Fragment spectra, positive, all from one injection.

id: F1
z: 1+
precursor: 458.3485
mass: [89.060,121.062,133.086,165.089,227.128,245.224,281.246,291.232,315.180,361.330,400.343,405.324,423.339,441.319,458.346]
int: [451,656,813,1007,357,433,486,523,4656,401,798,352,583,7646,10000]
annotation: [null,null,null,null,"C12H19O4+",null,"C18H33O2+",null,"C16H27O6+","C21H45O4+ loss of C4H3NO2","C23H46NO4+ loss of C2H2O2",null,null,"C25H45O6+ loss of NH3","C25H48NO6+ (precursor)"]
Annotation: C25H48NO6+; most likely C25H44O6 as [M+NH4]+. No structure assigned. Class: Benzene and substituted derivatives. Retention 92 s.
Ranked candidates for C25H44O6 [M+NH4]+: CCCCCCC(C)(C)c1ccc(OCCOCCOCCOCCOCCO)cc1, p=50%; CCCCCCCCCc1ccc(OCCOCCOCCOCCOCCO)cc1, p=6%; CCC(C)CCC(CC)c1ccc(OCCOCCOCCOCCOCCO)cc1, p=4%; CCCCCC(C)(CC)c1ccc(OCCOCCOCCOCCOCCO)cc1, p=4%; not listed, p=36%

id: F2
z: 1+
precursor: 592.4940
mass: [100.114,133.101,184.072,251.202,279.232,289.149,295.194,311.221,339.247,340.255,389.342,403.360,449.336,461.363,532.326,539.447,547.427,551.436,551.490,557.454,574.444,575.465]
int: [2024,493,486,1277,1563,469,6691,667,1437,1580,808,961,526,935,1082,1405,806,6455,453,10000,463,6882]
annotation: [null,"C10H13+",null,"C16H27O2+","C18H31O2+",null,"C20H25NO+•","C18H31O4+",null,null,"C26H45O2+","C27H47O2+",null,"C29H49O4+",null,"C36H59O3+ loss of 2 H2O + NH3",null,null,null,"C36H61O4+ loss of H2O + NH3",null,"C36H63O5+ loss of NH3"]
Annotation: Ion formula probably C36H66NO5+. Retention 133 s.

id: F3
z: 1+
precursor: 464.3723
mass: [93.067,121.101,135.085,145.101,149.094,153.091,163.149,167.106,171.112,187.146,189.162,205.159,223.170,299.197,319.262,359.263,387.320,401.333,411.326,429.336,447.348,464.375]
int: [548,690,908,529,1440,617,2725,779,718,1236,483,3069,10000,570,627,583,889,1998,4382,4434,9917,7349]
annotation: [null,"C9H13+",null,"C11H13+",null,"C9H13O2+","C12H19+","C10H15O2+",null,null,null,"C14H21O+","C14H23O2+",null,"C21H35O2+",null,null,null,"C28H43O2+ loss of 2 H2O + NH3","C28H45O3+ loss of H2O + NH3","C28H47O4+ loss of NH3","C28H50NO4+ (precursor)"]
Annotation: Ion formula probably C28H50NO4+. Retention 94 s.

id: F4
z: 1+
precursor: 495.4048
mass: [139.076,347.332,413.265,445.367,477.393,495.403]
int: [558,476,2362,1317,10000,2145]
annotation: ["C8H11O2+","C24H43O+",null,"C29H49O3+ loss of CH6O2","C30H53O4+ loss of H2O","C30H55O5+ (precursor)"]
Annotation: Formula C30H54O5 ([M+H]+), rings plus double bonds: 4. No structure assigned. Retention 233 s.

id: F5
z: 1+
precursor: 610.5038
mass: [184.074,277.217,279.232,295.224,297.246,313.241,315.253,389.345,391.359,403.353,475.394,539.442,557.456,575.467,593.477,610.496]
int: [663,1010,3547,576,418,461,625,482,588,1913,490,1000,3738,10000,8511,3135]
annotation: [null,"C18H29O2+","C18H31O2+",null,null,null,"C18H35O4+",null,"C26H47O2+",null,null,"C36H59O3+ loss of H9NO3","C36H61O4+ loss of 2 H2O + NH3","C36H63O5+ loss of H2O + NH3","C36H65O6+ loss of NH3",null]
Annotation: C36H68NO6+; most likely C36H64O6 as [M+NH4]+. No structure assigned. Retention 136 s.

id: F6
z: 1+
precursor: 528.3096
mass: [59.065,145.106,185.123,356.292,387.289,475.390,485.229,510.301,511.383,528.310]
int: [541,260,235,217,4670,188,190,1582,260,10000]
annotation: [null,null,null,null,"C25H39O3+",null,null,"C27H45NO6P+ loss of H2O",null,"C27H47NO7P+ (precursor)"]
Annotation: lysophosphatidylethanolamine; LPE 22:5; C27H46NO7P; [M+H]+. The chain is known only by its carbons and double bonds. Retention 88 s.

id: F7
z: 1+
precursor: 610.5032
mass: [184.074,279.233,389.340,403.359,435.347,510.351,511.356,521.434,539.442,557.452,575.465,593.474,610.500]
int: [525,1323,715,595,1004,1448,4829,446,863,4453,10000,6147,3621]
annotation: [null,"C18H31O2+","C26H45O2+","C27H47O2+","C27H47O4+",null,null,"C36H57O2+ loss of H11NO4",null,"C36H61O4+ loss of 2 H2O + NH3","C36H63O5+ loss of H2O + NH3","C36H65O6+ loss of NH3","C36H68NO6+ (precursor)"]
Annotation: C36H68NO6+; most likely C36H64O6 as [M+NH4]+. No structure assigned. Retention 113 s.

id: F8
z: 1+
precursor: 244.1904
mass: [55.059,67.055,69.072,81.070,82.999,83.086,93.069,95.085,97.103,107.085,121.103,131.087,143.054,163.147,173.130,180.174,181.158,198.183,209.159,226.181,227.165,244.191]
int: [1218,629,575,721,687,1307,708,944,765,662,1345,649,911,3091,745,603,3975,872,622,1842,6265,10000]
annotation: [null,"C5H7+",null,"C6H9+",null,"C6H11+","C7H9+","C7H11+",null,"C8H11+",null,null,null,"C12H19+ loss of CH7NO3",null,"C12H22N+ loss of CH2O2 + H2O","C12H21O+ loss of CH5NO2",null,null,"C13H24NO2+ loss of H2O","C13H23O3+ loss of NH3","C13H26NO3+ (precursor)"]
Annotation: Ion formula C13H26NO3+; adduct and structure open. Class: Fatty Acyls. Retention 196 s.

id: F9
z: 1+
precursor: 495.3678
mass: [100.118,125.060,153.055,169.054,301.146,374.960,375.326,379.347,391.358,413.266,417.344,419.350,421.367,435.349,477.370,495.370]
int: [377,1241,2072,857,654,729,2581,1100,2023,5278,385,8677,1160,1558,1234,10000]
annotation: [null,"C7H9O2+","C8H9O3+",null,null,null,"C25H43O2+",null,"C26H47O2+",null,null,"C27H47O3+ loss of C2H4O3","C27H49O3+ loss of C2H2O3","C27H47O4+ loss of C2H4O2",null,"C29H51O6+ (precursor)"]
Annotation: Ion formula C29H51O6+; adduct and structure open. Another ion of the same compound would help confirm this. Retention 289 s.

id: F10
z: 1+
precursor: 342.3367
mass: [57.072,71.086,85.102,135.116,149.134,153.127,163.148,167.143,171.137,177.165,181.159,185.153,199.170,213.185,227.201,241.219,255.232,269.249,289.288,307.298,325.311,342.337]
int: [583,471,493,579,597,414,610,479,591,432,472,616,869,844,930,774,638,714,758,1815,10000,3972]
annotation: [null,"C5H11+",null,"C10H15+","C11H17+","C10H17O+","C12H19+","C11H19O+","C10H19O2+","C13H21+","C12H21O+","C11H21O2+","C12H23O2+","C13H25O2+","C14H27O2+",null,"C16H31O2+ loss of C5H13N","C17H33O2+ loss of C4H11N","C21H37+ loss of 2 H2O + NH3","C21H39O+ loss of H2O + NH3","C21H41O2+ loss of NH3","C21H44NO2+ (precursor)"]
Annotation: Ion formula C21H44NO2+; adduct and structure open. Retention 240 s.
Ranked candidates for C21H40O2 [M+NH4]+: 10-[(1R,2S)-2-octylcyclopropyl]decanoic acid, CCCCCCCCC1CC1CCCCCCCCCC(=O)O, p=16%; CCCCCCC1CC1CCCCCCCCCCCC(=O)O (in silico), p=5%; not listed, p=79%

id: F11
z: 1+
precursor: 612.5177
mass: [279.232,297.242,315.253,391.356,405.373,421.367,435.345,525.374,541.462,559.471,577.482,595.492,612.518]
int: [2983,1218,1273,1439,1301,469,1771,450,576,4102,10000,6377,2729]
annotation: ["C18H31O2+","C18H33O3+","C18H35O4+","C26H47O2+","C27H49O2+","C27H49O3+",null,null,"C36H61O3+ loss of H9NO3","C36H63O4+ loss of 2 H2O + NH3","C36H65O5+ loss of H2O + NH3","C36H67O6+ loss of NH3","C36H70NO6+ (precursor)"]
Annotation: C36H70NO6+; most likely C36H66O6 as [M+NH4]+. No structure assigned. Retention 146 s.

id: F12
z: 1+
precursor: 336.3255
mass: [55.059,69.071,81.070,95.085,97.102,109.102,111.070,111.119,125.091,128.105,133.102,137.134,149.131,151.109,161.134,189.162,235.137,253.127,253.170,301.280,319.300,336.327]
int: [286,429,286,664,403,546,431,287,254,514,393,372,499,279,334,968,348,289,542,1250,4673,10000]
annotation: [null,null,"C6H9+","C7H11+","C7H13+","C8H13+",null,null,null,null,"C10H13+",null,null,null,null,null,null,null,null,null,"C22H39O+ loss of NH3","C22H42NO+ (precursor)"]
Annotation: Ion formula C22H42NO+; adduct and structure open. Retention 224 s.

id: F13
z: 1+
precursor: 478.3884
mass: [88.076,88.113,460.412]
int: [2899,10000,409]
annotation: ["C4H10NO+","C5H14N+",null]
Annotation: Ion formula probably C29H52NO4+. Retention 218 s.

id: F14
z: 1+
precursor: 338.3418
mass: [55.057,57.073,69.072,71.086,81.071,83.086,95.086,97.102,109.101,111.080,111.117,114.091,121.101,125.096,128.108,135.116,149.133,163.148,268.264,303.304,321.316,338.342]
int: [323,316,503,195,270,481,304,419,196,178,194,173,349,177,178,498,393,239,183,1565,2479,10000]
annotation: [null,null,null,"C5H11+","C6H9+","C6H11+","C7H11+","C7H13+","C8H13+","C7H11O+","C8H15+","C6H12NO+","C9H13+","C8H13O+","C7H14NO+","C10H15+","C11H17+","C12H19+","C17H34NO+ loss of C5H10","C22H39+ loss of H2O + NH3","C22H41O+ loss of NH3","C22H44NO+ (precursor)"]
Annotation: FA 22:1 amide, C22H43NO, [M+H]+ (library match). Double-bond position and branching are not determined. (fatty acid amide). Retention 266 s.

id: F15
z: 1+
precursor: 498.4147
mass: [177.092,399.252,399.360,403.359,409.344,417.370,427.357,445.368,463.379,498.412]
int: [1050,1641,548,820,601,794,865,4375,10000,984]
annotation: ["C11H13O2+",null,"C28H47O+ loss of CH9NO4","C27H47O2+ loss of C2H9NO3","C29H45O+ loss of H11NO4","C28H49O2+ loss of CH7NO3","C29H47O2+ loss of H9NO3","C29H49O3+ loss of 2 H2O + NH3","C29H51O4+ loss of H2O + NH3","C29H56NO5+ (precursor)"]
Annotation: C29H56NO5+; most likely C29H52O5 as [M+NH4]+. No structure assigned. Retention 202 s.

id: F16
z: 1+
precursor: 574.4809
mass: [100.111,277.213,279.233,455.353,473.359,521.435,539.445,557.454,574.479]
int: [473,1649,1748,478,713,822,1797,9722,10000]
annotation: [null,null,"C18H31O2+",null,null,"C36H57O2+ loss of 2 H2O + NH3","C36H59O3+ loss of H2O + NH3","C36H61O4+ loss of NH3","C36H64NO4+ (precursor)"]
Annotation: Ion formula C36H64NO4+; adduct and structure open. Retention 216 s.

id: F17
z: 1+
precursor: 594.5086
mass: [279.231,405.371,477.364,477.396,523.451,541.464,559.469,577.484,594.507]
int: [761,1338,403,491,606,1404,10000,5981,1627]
annotation: ["C18H31O2+","C27H49O2+",null,"C30H53O4+","C36H59O2+ loss of H9NO3","C36H61O3+ loss of 2 H2O + NH3","C36H63O4+ loss of H2O + NH3","C36H65O5+ loss of NH3","C36H68NO5+ (precursor)"]
Annotation: C36H68NO5+; most likely C36H64O5 as [M+NH4]+. No structure assigned. Retention 193 s.

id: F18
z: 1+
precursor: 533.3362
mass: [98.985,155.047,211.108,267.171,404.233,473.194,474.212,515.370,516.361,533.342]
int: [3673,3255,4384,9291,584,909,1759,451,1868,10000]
annotation: ["H4O4P+","C4H12O4P+","C8H20O4P+","C12H28O4P+",null,null,null,null,null,"C24H55O8P2+ (precursor)"]
Annotation: Ion formula C24H55O8P2+; adduct and structure open. Class: Organic phosphoric acids and derivatives. Retention 68 s.

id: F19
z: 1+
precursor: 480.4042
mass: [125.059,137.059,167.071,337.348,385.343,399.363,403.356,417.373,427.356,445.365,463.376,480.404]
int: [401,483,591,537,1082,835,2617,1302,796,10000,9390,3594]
annotation: ["C7H9O2+","C8H9O2+","C9H11O3+","C23H45O+",null,"C28H47O+ loss of CH7NO3","C27H47O2+ loss of C2H7NO2","C28H49O2+ loss of CH5NO2","C29H47O2+ loss of 2 H2O + NH3","C29H49O3+ loss of H2O + NH3","C29H51O4+ loss of NH3","C29H54NO4+ (precursor)"]
Annotation: Ion formula C29H54NO4+; adduct and structure open. Retention 292 s.

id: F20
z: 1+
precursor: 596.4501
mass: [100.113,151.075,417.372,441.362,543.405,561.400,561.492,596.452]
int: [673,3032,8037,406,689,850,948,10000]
annotation: [null,"C9H11O2+","C28H49O2+",null,"C34H55O5+ loss of 2 H2O + NH3",null,null,"C34H62NO7+ (precursor)"]
Annotation: C34H62NO7+; most likely C34H58O7 as [M+NH4]+. No structure assigned. Class: Prenol lipids. Retention 277 s.
Ranked candidates for C34H58O7 [M+NH4]+: Cc1c(OC2OC(CO)C(O)C(O)C2O)cc2c(c1C)OC(C)(CCCC(C)CCCC(C)CCCC(C)C)CC2 (in silico), p=8%; Cc1c(C)c2c(c(C3OC(CO)C(O)C(O)C3O)c1O)CCC(C)(CCCC(C)CCCC(C)CCCC(C)C)O2, p=5%; not listed, p=87%

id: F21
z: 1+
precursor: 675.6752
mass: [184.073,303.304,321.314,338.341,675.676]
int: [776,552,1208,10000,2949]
annotation: [null,"C22H39+","C22H41O+","C22H44NO+","C44H87N2O2+ (precursor)"]
Annotation: Ion formula C44H87N2O2+; adduct and structure open. Class: Fatty Acyls. Retention 267 s.

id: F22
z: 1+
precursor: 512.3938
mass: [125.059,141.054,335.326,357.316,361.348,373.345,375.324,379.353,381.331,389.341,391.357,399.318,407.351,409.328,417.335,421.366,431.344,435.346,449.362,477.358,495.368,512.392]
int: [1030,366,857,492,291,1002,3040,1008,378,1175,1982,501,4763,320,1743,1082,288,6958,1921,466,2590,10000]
annotation: ["C7H9O2+","C7H9O3+",null,null,"C25H45O+","C26H45O+","C25H43O2+",null,null,"C26H45O2+","C26H47O2+",null,"C26H47O3+",null,"C27H45O3+ loss of C2H9NO3","C27H49O3+ loss of C2H5NO3",null,"C27H47O4+ loss of C2H7NO2","C28H49O4+ loss of CH5NO2","C29H49O5+ loss of H2O + NH3","C29H51O6+ loss of NH3","C29H54NO6+ (precursor)"]
Annotation: C29H54NO6+; most likely C29H50O6 as [M+NH4]+. No structure assigned. Retention 289 s.

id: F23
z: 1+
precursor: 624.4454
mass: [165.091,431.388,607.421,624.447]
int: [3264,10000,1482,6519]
annotation: ["C10H13O2+","C29H51O2+","C35H59O8+ loss of NH3","C35H62NO8+ (precursor)"]
Annotation: C35H62NO8+; most likely C35H58O8 as [M+NH4]+. No structure assigned. Class: Prenol lipids. Retention 190 s.
Ranked candidates for C35H58O8 [M+NH4]+: Cc1c(C)c2c(c(C)c1OC1OC(C(=O)O)C(O)C(O)C1O)CCC(C)(CCCC(C)CCCC(C)CCCC(C)C)O2 (in silico), p=23%; not listed, p=77%

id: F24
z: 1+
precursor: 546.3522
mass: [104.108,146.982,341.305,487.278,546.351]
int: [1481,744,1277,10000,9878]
annotation: ["C5H14NO+","C2H5NaO4P+","C21H41O3+","C23H45NaO7P+ loss of C3H9N","C26H54NNaO7P+ (precursor)"]
Annotation: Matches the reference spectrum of LPC 18:0: C26H54NO7P, ion [M+Na]+. Class: lysophosphatidylcholine. Retention 145 s.

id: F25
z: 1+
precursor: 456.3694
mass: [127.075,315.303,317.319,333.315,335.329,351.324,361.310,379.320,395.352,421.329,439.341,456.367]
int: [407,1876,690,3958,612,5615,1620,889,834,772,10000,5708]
annotation: ["C7H11O2+","C23H39+","C23H41+","C23H41O+","C23H43O+","C23H43O2+","C24H41O2+ loss of C2H9NO3","C24H43O3+ loss of C2H7NO2","C25H47O3+ loss of CH3NO2","C26H45O4+ loss of H2O + NH3","C26H47O5+ loss of NH3","C26H50NO5+ (precursor)"]
Annotation: C26H50NO5+; most likely C26H46O5 as [M+NH4]+. No structure assigned. Class: Fatty Acyls. Retention 236 s.
Ranked candidates for C26H46O5 [M+NH4]+: CCCCCCCCCCCCCCCCCC=C1CC(CO)(COC(C)=O)OC1=O, p=46%; not listed, p=54%

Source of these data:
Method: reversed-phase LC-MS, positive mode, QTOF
Run type: pooled QC
Dataset: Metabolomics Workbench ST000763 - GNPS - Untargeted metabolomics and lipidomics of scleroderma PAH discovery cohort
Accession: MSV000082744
